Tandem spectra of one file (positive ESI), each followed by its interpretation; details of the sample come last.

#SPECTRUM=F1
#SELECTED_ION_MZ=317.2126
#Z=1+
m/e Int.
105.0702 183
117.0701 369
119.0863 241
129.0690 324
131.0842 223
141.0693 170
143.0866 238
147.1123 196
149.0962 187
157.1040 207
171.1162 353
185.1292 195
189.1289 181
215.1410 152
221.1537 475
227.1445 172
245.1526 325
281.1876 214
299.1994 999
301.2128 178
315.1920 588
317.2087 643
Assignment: Ion formula C20H29O3+; adduct and structure open. Observed at 332 s.
Peak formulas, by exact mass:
  m/z 105.0702 C8H9+
  m/z 117.0701 C9H9+
  m/z 119.0863 C9H11+
  m/z 129.0690 C10H9+
  m/z 131.0842 C10H11+
  m/z 141.0693 C11H9+
  m/z 143.0866 C11H11+
  m/z 149.0962 C10H13O+
  m/z 171.1162 C13H15+
  m/z 189.1289 C13H17O+
  m/z 215.1410 C15H19O+
  m/z 221.1537 C14H21O2+ (loss of C6H8O)
  m/z 227.1445 C16H19O+ (loss of C4H10O2)
  m/z 245.1526 C16H21O2+ (loss of C4H8O)
  m/z 281.1876 C20H25O+ (loss of 2 H2O)
  m/z 299.1994 C20H27O2+ (loss of H2O)
  m/z 317.2087 C20H29O3+ precursor

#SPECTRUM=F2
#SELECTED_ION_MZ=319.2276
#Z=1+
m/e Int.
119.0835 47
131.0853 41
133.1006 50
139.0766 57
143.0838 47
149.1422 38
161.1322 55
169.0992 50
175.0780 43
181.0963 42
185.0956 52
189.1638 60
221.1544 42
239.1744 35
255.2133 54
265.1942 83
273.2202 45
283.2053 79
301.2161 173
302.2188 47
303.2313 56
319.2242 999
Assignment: Ion formula C20H31O3+; adduct and structure open. Observed at 400 s.
Peak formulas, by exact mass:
  m/z 131.0853 C10H11+
  m/z 133.1006 C10H13+
  m/z 139.0766 C8H11O2+
  m/z 143.0838 C11H11+
  m/z 161.1322 C12H17+
  m/z 169.0992 C13H13+
  m/z 189.1638 C14H21+
  m/z 221.1544 C14H21O2+ (loss of C6H10O)
  m/z 255.2133 C19H27+ (loss of CH2O2 + H2O)
  m/z 265.1942 C20H25+ (loss of 3 H2O)
  m/z 273.2202 C19H29O+ (loss of CH2O2)
  m/z 283.2053 C20H27O+ (loss of 2 H2O)
  m/z 301.2161 C20H29O2+ (loss of H2O)
  m/z 319.2242 C20H31O3+ precursor

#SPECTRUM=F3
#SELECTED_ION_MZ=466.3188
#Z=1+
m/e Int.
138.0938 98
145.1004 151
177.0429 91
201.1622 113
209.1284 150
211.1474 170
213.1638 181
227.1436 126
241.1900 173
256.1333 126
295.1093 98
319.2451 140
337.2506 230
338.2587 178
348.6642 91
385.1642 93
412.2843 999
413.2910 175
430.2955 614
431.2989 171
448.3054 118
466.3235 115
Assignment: glycocholic acid, CC(CCC(=O)NCC(=O)O)C1CCC2C3C(O)CC4CC(O)CCC4(C)C3CC(O)C12C or a close isomer (C26H43NO6, [M+H]+). Class: Steroids and steroid derivatives. Observed at 181 s.
Peak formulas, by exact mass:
  m/z 145.1004 C11H13+
  m/z 201.1622 C15H21+
  m/z 211.1474 C16H19+
  m/z 213.1638 C16H21+
  m/z 227.1436 C16H19O+
  m/z 256.1333 C16H18NO2+
  m/z 337.2506 C24H33O+
  m/z 412.2843 C26H38NO3+ (loss of 3 H2O)
  m/z 413.2910 C23H41O6+ (loss of C3H3N)
  m/z 430.2955 C26H40NO4+ (loss of 2 H2O)
  m/z 448.3054 C26H42NO5+ (loss of H2O)
Ranked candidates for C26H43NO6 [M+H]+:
  glycocholic acid, CC(CCC(=O)NCC(=O)O)C1CCC2C3C(O)CC4CC(O)CCC4(C)C3CC(O)C12C, p=0.46
  CC(CCC(=O)NCC(=O)O)C1CCC2C3(O)CCC4CC(O)CCC4(C)C3CC(O)C12C, p=0.12
  CC(CCC(=O)O)C1CCC2C3C(O)CC4CC(O)CC(C(=O)CN)C4(C)C3CC(O)C12C, p=0.03
  other, p=0.39

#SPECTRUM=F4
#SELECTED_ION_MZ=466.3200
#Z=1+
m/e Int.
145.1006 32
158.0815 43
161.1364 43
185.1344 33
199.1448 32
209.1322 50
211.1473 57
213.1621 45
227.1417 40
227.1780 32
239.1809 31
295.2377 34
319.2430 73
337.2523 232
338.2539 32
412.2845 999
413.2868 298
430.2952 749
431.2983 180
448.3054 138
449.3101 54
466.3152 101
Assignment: Best structure, with high confidence: glycocholic acid, CC(CCC(=O)NCC(=O)O)C1CCC2C3C(O)CC4CC(O)CCC4(C)C3CC(O)C12C (C26H43NO6, [M+H]+). Class: Steroids and steroid derivatives. Observed at 188 s.
Peak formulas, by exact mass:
  m/z 158.0815 C7H12NO3+ (piece *C(C)CCC(=O)NCC(=O)O)
  m/z 209.1322 C16H17+
  m/z 211.1473 C16H19+
  m/z 213.1621 C16H21+
  m/z 227.1417 C16H19O+
  m/z 319.2430 C24H31+
  m/z 337.2523 C24H33O+
  m/z 412.2845 C26H38NO3+ (loss of 3 H2O)
  m/z 430.2952 C26H40NO4+ (loss of 2 H2O)
  m/z 448.3054 C26H42NO5+ (loss of H2O)
  m/z 466.3152 C26H44NO6+ precursor
Ranked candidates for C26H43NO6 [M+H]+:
  glycocholic acid, CC(CCC(=O)NCC(=O)O)C1CCC2C3C(O)CC4CC(O)CCC4(C)C3CC(O)C12C, p=0.90
  other, p=0.10

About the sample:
Source: Cyanobacteria
Mass spectrometer: maXis
Preparation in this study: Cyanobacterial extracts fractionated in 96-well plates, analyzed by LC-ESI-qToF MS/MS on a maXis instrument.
Sample metadata: method: LC-ESI-qToF MS/MS, maXis
Title: Cyanobacteria
